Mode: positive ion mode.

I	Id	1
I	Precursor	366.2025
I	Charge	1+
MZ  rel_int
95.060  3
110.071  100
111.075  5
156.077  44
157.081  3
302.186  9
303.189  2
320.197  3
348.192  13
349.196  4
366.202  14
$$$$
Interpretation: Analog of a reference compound (CCCCCCCCCC(=O)N=C(Cc1c[nH]cn1)C(=O)O); mass difference +58.0055, +C2H2O2. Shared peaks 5, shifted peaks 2. Likely C18H27N3O5, observed as [M+H]+. Treat the relationship as a lead only. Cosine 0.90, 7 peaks. It comes off at 151 s.
Fragment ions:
- m/z 366.202 C18H28N3O5+ precursor
- m/z 348.192 C18H26N3O4+ (loss of H2O)
- m/z 320.197 C17H26N3O3+ (loss of CH2O2)
- m/z 156.077 C6H10N3O2+
- m/z 110.071 C5H8N3+
- m/z 95.060 C5H7N2+

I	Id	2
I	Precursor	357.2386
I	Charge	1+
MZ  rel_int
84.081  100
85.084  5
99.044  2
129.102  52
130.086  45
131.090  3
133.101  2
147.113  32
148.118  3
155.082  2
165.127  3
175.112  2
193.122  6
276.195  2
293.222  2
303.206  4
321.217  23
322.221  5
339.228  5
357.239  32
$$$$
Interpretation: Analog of FA 10:1 amide of lysine; mass difference +58.0055, +C2H2O2. 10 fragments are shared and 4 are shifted. Formula C18H32N2O5, [M+H]+. Treat the relationship as a lead only. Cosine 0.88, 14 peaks. It comes off at 153 s.
Fragment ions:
- m/z 357.239 C18H33N2O5+ precursor
- m/z 339.228 C18H31N2O4+ (loss of H2O)
- m/z 321.217 C18H29N2O3+ (loss of 2 H2O)
- m/z 193.122 C12H17O2+
- m/z 147.113 C6H15N2O2+
- m/z 130.086 C6H12NO2+
- m/z 129.102 C6H13N2O+
- m/z 84.081 C5H10N+

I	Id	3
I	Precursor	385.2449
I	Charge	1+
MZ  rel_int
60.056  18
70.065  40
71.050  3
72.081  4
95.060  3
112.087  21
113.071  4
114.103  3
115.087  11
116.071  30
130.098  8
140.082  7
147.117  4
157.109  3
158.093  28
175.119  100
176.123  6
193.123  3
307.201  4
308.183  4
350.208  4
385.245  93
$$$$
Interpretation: Likely formula C18H32N4O5 ([M+H]+, ion C18H33N4O5+). Likely class: Carboxylic acids and derivatives. (p = 0.97). It comes off at 154 s.
Fragment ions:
- m/z 385.245 C18H33N4O5+ precursor
- m/z 350.208 C18H28N3O4+ (loss of H2O + NH3)
- m/z 175.119 C6H15N4O2+
- m/z 158.093 C6H12N3O2+
- m/z 140.082 C6H10N3O+
- m/z 130.098 C5H12N3O+
- m/z 116.071 C5H10NO2+
- m/z 115.087 C5H11N2O+
- m/z 113.071 C5H9N2O+
- m/z 112.087 C5H10N3+
- m/z 70.065 C4H8N+

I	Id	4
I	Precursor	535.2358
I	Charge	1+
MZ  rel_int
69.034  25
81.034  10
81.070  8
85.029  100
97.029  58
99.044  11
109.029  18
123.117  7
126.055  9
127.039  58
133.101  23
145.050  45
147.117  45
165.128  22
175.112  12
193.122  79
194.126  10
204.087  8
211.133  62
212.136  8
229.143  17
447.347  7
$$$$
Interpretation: Composition C24H39O13+; not identified further. (p = 0.99). It comes off at 155 s.
Fragment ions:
- m/z 229.143 C12H21O4+
- m/z 211.133 C12H19O3+
- m/z 193.122 C12H17O2+
- m/z 175.112 C12H15O+
- m/z 165.128 C11H17O+
- m/z 147.117 C11H15+
- m/z 145.050 C6H9O4+
- m/z 133.101 C10H13+
- m/z 127.039 C6H7O3+
- m/z 123.117 C9H15+
- m/z 109.029 C6H5O2+
- m/z 99.044 C5H7O2+
- m/z 97.029 C5H5O2+
- m/z 85.029 C4H5O2+
- m/z 81.070 C6H9+
- m/z 81.034 C5H5O+
- m/z 69.034 C4H5O+

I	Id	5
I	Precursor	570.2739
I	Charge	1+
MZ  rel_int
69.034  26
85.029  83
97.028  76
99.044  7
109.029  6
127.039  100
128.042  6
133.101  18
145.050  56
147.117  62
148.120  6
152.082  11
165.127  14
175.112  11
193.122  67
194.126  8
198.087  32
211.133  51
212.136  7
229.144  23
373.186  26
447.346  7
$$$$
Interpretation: Likely formula C24H40O14 ([M+NH4]+, ion C24H44NO14+). (p = 0.96). It comes off at 155 s.
Fragment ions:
- m/z 373.186 C18H29O8+
- m/z 229.144 C12H21O4+
- m/z 211.133 C12H19O3+
- m/z 193.122 C12H17O2+
- m/z 175.112 C12H15O+
- m/z 165.127 C11H17O+
- m/z 147.117 C11H15+
- m/z 145.050 C6H9O4+
- m/z 133.101 C10H13+
- m/z 127.039 C6H7O3+
- m/z 109.029 C6H5O2+
- m/z 99.044 C5H7O2+
- m/z 97.028 C5H5O2+
- m/z 85.029 C4H5O2+
- m/z 69.034 C4H5O+

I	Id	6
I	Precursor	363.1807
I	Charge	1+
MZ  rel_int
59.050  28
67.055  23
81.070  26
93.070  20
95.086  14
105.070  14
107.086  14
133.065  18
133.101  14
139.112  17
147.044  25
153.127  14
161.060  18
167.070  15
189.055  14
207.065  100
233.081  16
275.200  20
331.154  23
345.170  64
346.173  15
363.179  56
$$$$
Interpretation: Likely formula C20H26O6 ([M+H]+, ion C20H27O6+). (p = 0.84). It comes off at 155 s.
Fragment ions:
- m/z 363.179 C20H27O6+ precursor
- m/z 345.170 C20H25O5+ (loss of H2O)
- m/z 331.154 C19H23O5+ (loss of CH4O)
- m/z 275.200 C18H27O2+ (loss of C2O4)
- m/z 233.081 C13H13O4+
- m/z 207.065 C11H11O4+
- m/z 189.055 C11H9O3+
- m/z 167.070 C9H11O3+
- m/z 161.060 C10H9O2+
- m/z 153.127 C10H17O+
- m/z 147.044 C9H7O2+
- m/z 139.112 C9H15O+
- m/z 133.101 C10H13+
- m/z 133.065 C9H9O+
- m/z 107.086 C8H11+
- m/z 105.070 C8H9+
- m/z 95.086 C7H11+
- m/z 93.070 C7H9+
- m/z 81.070 C6H9+
- m/z 67.055 C5H7+
- m/z 59.050 C3H7O+

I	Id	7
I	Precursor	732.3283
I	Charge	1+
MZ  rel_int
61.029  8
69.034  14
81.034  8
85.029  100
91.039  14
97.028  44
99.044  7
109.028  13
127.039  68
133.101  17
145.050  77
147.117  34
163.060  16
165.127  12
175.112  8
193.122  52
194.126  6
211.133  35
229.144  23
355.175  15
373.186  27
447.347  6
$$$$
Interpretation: Likely formula C30H50O19 ([M+NH4]+, ion C30H54NO19+). (p = 0.95). It comes off at 159 s.
Fragment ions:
- m/z 373.186 C18H29O8+
- m/z 355.175 C18H27O7+
- m/z 229.144 C12H21O4+
- m/z 211.133 C12H19O3+
- m/z 193.122 C12H17O2+
- m/z 175.112 C12H15O+
- m/z 165.127 C11H17O+
- m/z 163.060 C6H11O5+
- m/z 147.117 C11H15+
- m/z 145.050 C6H9O4+
- m/z 133.101 C10H13+
- m/z 127.039 C6H7O3+
- m/z 109.028 C6H5O2+
- m/z 99.044 C5H7O2+
- m/z 97.028 C5H5O2+
- m/z 91.039 C3H7O3+
- m/z 85.029 C4H5O2+
- m/z 81.034 C5H5O+
- m/z 69.034 C4H5O+
- m/z 61.029 C2H5O2+

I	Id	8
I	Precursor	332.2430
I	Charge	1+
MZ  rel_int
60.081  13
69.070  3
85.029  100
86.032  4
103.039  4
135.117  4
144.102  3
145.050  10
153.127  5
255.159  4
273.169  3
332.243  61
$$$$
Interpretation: Fragments are those of a acylcarnitine. Mass fits CAR 10:0;O, C17H33NO5, as [M+H]+. It comes off at 160 s.
Fragment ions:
- m/z 332.243 C17H34NO5+ precursor
- m/z 153.127 C10H17O+
- m/z 145.050 C6H9O4+
- m/z 103.039 C4H7O3+
- m/z 85.029 C4H5O2+
- m/z 60.081 C3H10N+

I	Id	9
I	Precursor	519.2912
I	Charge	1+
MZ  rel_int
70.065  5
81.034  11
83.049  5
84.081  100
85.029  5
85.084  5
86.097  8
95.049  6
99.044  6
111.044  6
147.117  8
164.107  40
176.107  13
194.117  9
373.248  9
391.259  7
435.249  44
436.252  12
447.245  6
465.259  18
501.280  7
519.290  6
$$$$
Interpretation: Likely formula C24H42N2O10 ([M+H]+, ion C24H43N2O10+). (p = 0.92). It comes off at 160 s.
Fragment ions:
- m/z 519.290 C24H43N2O10+ precursor
- m/z 501.280 C24H41N2O9+ (loss of H2O)
- m/z 465.259 C24H37N2O7+ (loss of 3 H2O)
- m/z 435.249 C23H35N2O6+ (loss of CH8O4)
- m/z 391.259 C22H35N2O4+
- m/z 373.248 C22H33N2O3+
- m/z 176.107 C11H14NO+
- m/z 164.107 C10H14NO+
- m/z 147.117 C11H15+
- m/z 111.044 C6H7O2+
- m/z 99.044 C5H7O2+
- m/z 95.049 C6H7O+
- m/z 86.097 C5H12N+
- m/z 85.029 C4H5O2+
- m/z 84.081 C5H10N+
- m/z 83.049 C5H7O+
- m/z 81.034 C5H5O+
- m/z 70.065 C4H8N+

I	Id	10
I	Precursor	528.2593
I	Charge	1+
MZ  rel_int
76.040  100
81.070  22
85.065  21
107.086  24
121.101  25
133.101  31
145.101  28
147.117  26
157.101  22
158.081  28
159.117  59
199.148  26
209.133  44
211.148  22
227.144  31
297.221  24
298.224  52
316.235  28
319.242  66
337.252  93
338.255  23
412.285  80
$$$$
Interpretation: Composition C26H42NO8S+; not identified further. Likely class: Steroids and steroid derivatives. (p = 1.00). It comes off at 167 s.
Fragment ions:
- m/z 337.252 C24H33O+
- m/z 319.242 C24H31+
- m/z 297.221 C21H29O+
- m/z 227.144 C16H19O+
- m/z 211.148 C16H19+
- m/z 209.133 C16H17+
- m/z 199.148 C15H19+
- m/z 159.117 C12H15+
- m/z 158.081 C7H12NO3+
- m/z 157.101 C12H13+
- m/z 147.117 C11H15+
- m/z 145.101 C11H13+
- m/z 133.101 C10H13+
- m/z 121.101 C9H13+
- m/z 107.086 C8H11+
- m/z 85.065 C5H9O+
- m/z 81.070 C6H9+
- m/z 76.040 C2H6NO2+

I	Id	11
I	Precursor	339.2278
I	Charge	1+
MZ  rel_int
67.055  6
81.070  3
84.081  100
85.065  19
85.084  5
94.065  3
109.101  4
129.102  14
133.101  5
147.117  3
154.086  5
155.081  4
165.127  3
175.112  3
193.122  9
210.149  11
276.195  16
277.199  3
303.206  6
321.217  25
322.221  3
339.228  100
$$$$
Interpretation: Composition C18H31N2O4+; not identified further. (p = 0.99). It comes off at 167 s.
Fragment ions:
- m/z 339.228 C18H31N2O4+ precursor
- m/z 321.217 C18H29N2O3+ (loss of H2O)
- m/z 303.206 C18H27N2O2+ (loss of 2 H2O)
- m/z 276.195 C17H26NO2+ (loss of CH5NO2)
- m/z 210.149 C12H20NO2+
- m/z 193.122 C12H17O2+
- m/z 155.081 C7H11N2O2+
- m/z 154.086 C8H12NO2+
- m/z 133.101 C10H13+
- m/z 129.102 C6H13N2O+
- m/z 85.065 C5H9O+
- m/z 84.081 C5H10N+
- m/z 67.055 C5H7+

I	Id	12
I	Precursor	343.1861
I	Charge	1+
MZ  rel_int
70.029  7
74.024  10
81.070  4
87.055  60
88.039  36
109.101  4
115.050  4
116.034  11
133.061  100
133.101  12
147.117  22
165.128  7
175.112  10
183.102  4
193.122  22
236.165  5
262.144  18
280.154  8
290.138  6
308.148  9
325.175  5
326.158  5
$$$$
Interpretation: Likely formula C16H26N2O6 ([M+H]+, ion C16H27N2O6+). (p = 0.98). It comes off at 168 s.
Fragment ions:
- m/z 326.158 C16H24NO6+ (loss of NH3)
- m/z 325.175 C16H25N2O5+ (loss of H2O)
- m/z 308.148 C16H22NO5+ (loss of H2O + NH3)
- m/z 290.138 C16H20NO4+ (loss of 2 H2O + NH3)
- m/z 280.154 C15H22NO4+ (loss of CH5NO2)
- m/z 262.144 C15H20NO3+ (loss of CH7NO3)
- m/z 236.165 C14H22NO2+
- m/z 193.122 C12H17O2+
- m/z 183.102 C10H15O3+
- m/z 175.112 C12H15O+
- m/z 165.128 C11H17O+
- m/z 147.117 C11H15+
- m/z 133.101 C10H13+
- m/z 133.061 C4H9N2O3+
- m/z 116.034 C4H6NO3+
- m/z 115.050 C4H7N2O2+
- m/z 109.101 C8H13+
- m/z 88.039 C3H6NO2+
- m/z 87.055 C3H7N2O+
- m/z 81.070 C6H9+
- m/z 74.024 C2H4NO2+
- m/z 70.029 C3H4NO+

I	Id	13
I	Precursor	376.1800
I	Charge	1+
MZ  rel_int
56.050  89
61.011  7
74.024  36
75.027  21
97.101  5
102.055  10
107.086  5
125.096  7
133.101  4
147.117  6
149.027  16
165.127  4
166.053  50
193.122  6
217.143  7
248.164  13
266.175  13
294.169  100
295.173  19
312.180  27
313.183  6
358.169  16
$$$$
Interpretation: Likely formula C17H29NO6S ([M+H]+, ion C17H30NO6S+). Likely class: Carboxylic acids and derivatives. (p = 0.95). It comes off at 169 s.
Fragment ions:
- m/z 358.169 C17H28NO5S+ (loss of H2O)
- m/z 312.180 C16H26NO5+ (loss of CH4OS)
- m/z 294.169 C16H24NO4+ (loss of CH6O2S)
- m/z 266.175 C15H24NO3+
- m/z 248.164 C15H22NO2+
- m/z 217.143 C11H21O4+
- m/z 193.122 C12H17O2+
- m/z 166.053 C5H12NO3S+
- m/z 149.027 C5H9O3S+
- m/z 147.117 C11H15+
- m/z 133.101 C10H13+
- m/z 125.096 C8H13O+
- m/z 107.086 C8H11+
- m/z 102.055 C4H8NO2+
- m/z 97.101 C7H13+
- m/z 75.027 C3H7S+
- m/z 74.024 C2H4NO2+
- m/z 61.011 C2H5S+
- m/z 56.050 C3H6N+

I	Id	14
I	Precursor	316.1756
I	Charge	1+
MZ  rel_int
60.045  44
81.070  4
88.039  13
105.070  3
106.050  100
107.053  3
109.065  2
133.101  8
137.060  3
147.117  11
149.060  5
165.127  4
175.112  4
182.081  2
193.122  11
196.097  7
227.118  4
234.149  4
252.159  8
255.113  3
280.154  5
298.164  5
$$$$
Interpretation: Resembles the [M+H]+ spectrum of a known compound (CCCCCCCCCC(=O)N=C(CO)C(=O)O, m/z 258.1700); the precursor differs by +C2H2O2. 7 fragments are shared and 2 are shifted. That gives C15H25NO6 ([M+H]+). Treat the relationship as a lead only. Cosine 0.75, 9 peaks. It comes off at 171 s.
Fragment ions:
- m/z 193.122 C12H17O2+
- m/z 137.060 C8H9O2+
- m/z 106.050 C3H8NO3+
- m/z 88.039 C3H6NO2+
- m/z 60.045 C2H6NO+

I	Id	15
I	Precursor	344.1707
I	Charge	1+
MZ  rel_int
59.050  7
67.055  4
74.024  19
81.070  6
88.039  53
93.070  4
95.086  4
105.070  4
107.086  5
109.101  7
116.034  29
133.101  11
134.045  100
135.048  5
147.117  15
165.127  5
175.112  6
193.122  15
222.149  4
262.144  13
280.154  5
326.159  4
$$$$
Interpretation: Likely formula C16H25NO7 ([M+H]+, ion C16H26NO7+). (p = 0.99). It comes off at 175 s.
Fragment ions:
- m/z 280.154 C15H22NO4+ (loss of CH2O2 + H2O)
- m/z 262.144 C15H20NO3+ (loss of CH6O4)
- m/z 193.122 C12H17O2+
- m/z 175.112 C12H15O+
- m/z 165.127 C11H17O+
- m/z 147.117 C11H15+
- m/z 134.045 C4H8NO4+
- m/z 133.101 C10H13+
- m/z 116.034 C4H6NO3+
- m/z 109.101 C8H13+
- m/z 107.086 C8H11+
- m/z 95.086 C7H11+
- m/z 88.039 C3H6NO2+
- m/z 81.070 C6H9+
- m/z 74.024 C2H4NO2+
- m/z 59.050 C3H7O+

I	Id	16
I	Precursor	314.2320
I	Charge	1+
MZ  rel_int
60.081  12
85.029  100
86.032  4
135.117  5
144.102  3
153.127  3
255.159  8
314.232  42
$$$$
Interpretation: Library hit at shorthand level: CAR 10:1 | C17H32NO4 | [M]+. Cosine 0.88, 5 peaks. It comes off at 176 s.
Fragment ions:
- m/z 314.232 C17H32NO4+ precursor
- m/z 255.159 C14H23O4+ (loss of C3H9N)
- m/z 153.127 C10H17O+
- m/z 135.117 C10H15+
- m/z 85.029 C4H5O2+
- m/z 60.081 C3H10N+

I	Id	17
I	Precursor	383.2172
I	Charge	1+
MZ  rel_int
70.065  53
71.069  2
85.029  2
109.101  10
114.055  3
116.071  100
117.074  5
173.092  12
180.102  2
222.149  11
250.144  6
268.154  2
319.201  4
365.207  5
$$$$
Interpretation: Ion formula probably C19H31N2O6+. (p = 0.66). It comes off at 181 s.
Fragment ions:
- m/z 365.207 C19H29N2O5+ (loss of H2O)
- m/z 250.144 C14H20NO3+
- m/z 222.149 C13H20NO2+
- m/z 173.092 C7H13N2O3+
- m/z 116.071 C5H10NO2+
- m/z 109.101 C8H13+
- m/z 70.065 C4H8N+

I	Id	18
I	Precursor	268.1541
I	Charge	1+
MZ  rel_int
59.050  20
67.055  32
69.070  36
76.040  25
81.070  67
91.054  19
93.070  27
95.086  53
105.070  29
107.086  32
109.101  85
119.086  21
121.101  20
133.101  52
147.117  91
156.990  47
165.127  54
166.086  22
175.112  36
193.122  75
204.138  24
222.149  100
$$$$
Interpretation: Composition C14H22NO4+; not identified further. (p = 1.00). It comes off at 181 s.
Fragment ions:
- m/z 222.149 C13H20NO2+ (loss of CH2O2)
- m/z 204.138 C13H18NO+ (loss of CH2O2 + H2O)
- m/z 193.122 C12H17O2+ (loss of C2H5NO2)
- m/z 175.112 C12H15O+ (loss of C2H7NO3)
- m/z 166.086 C9H12NO2+
- m/z 165.127 C11H17O+
- m/z 147.117 C11H15+
- m/z 133.101 C10H13+
- m/z 121.101 C9H13+
- m/z 119.086 C9H11+
- m/z 109.101 C8H13+
- m/z 107.086 C8H11+
- m/z 105.070 C8H9+
- m/z 95.086 C7H11+
- m/z 93.070 C7H9+
- m/z 91.054 C7H7+
- m/z 81.070 C6H9+
- m/z 76.040 C2H6NO2+
- m/z 69.070 C5H9+
- m/z 67.055 C5H7+
- m/z 59.050 C3H7O+

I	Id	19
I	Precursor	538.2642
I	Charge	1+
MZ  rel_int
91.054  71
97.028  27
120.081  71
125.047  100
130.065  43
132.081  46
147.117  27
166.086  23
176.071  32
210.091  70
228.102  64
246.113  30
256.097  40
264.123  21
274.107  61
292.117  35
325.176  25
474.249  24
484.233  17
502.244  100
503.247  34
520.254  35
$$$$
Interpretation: Ion formula probably C27H40NO10+. (p = 0.84). It comes off at 185 s.
Fragment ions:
- m/z 520.254 C27H38NO9+ (loss of H2O)
- m/z 502.244 C27H36NO8+ (loss of 2 H2O)
- m/z 484.233 C27H34NO7+ (loss of 3 H2O)
- m/z 474.249 C26H36NO7+ (loss of CH2O2 + H2O)
- m/z 292.117 C15H18NO5+
- m/z 274.107 C15H16NO4+
- m/z 264.123 C14H18NO4+
- m/z 256.097 C15H14NO3+
- m/z 246.113 C14H16NO3+
- m/z 228.102 C14H14NO2+
- m/z 210.091 C14H12NO+
- m/z 176.071 C10H10NO2+
- m/z 166.086 C9H12NO2+
- m/z 147.117 C11H15+
- m/z 132.081 C9H10N+
- m/z 130.065 C9H8N+
- m/z 125.047 C6H7NO2+•
- m/z 120.081 C8H10N+
- m/z 97.028 C5H5O2+
- m/z 91.054 C7H7+

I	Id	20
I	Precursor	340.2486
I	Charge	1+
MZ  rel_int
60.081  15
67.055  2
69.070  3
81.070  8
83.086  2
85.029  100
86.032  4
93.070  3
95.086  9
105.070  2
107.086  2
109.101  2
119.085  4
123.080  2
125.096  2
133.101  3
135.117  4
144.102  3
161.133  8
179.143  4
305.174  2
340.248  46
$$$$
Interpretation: Lipid: CAR 12:2 (C19H33NO4, [M+H]+). It comes off at 186 s.
Fragment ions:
- m/z 340.248 C19H34NO4+ precursor
- m/z 161.133 C12H17+
- m/z 135.117 C10H15+
- m/z 95.086 C7H11+
- m/z 85.029 C4H5O2+
- m/z 81.070 C6H9+
- m/z 60.081 C3H10N+

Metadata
Species: Homo sapiens
Mass spectrometer: Q Exactive
Sample metadata: time: day 14; method: C18 reverse phase, positive ESI, Q Exactive; material: feces; extract: ethanol-water (9:1)
